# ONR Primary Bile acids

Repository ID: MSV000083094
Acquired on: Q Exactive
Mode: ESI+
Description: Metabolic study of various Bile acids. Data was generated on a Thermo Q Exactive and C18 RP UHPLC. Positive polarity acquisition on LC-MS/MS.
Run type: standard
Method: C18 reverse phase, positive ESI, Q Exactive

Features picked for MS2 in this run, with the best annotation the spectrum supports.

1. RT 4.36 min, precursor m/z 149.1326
very strong (above 50% of base peak):
149.132 [precursor], 93.070 [C7H9+ (loss of C4H8)], 107.086 [C8H11+ (loss of C3H6)]
strong (20-50%):
121.101 [C9H13+ (loss of C2H4)]
medium (5-20%):
81.070 [C6H9+ (loss of C5H8)], 121.029, 79.054 [C6H7+ (loss of C5H10)], 122.020, 125.961, 107.950
What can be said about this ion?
Composition C11H17+; not identified further. (p = 1.00)

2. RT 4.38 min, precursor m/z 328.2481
very strong (above 50% of base peak):
216.160 [C11H22NO3+], 328.248 [precursor], 74.060 [C3H8NO+], 168.138 [C10H18NO+]
strong (20-50%):
310.238 [C18H32NO3+ (loss of H2O)], 198.149 [C11H20NO2+]
medium (5-20%):
182.118 [C10H16NO2+], 125.096 [C8H13O+], 97.101 [C7H13+], 85.101 [C6H13+]
What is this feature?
Composition C18H34NO4+; not identified further. (p = 0.94)

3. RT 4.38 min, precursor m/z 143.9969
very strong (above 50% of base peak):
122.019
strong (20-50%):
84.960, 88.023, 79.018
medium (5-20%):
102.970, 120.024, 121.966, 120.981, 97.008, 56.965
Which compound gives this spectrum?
Unknown.
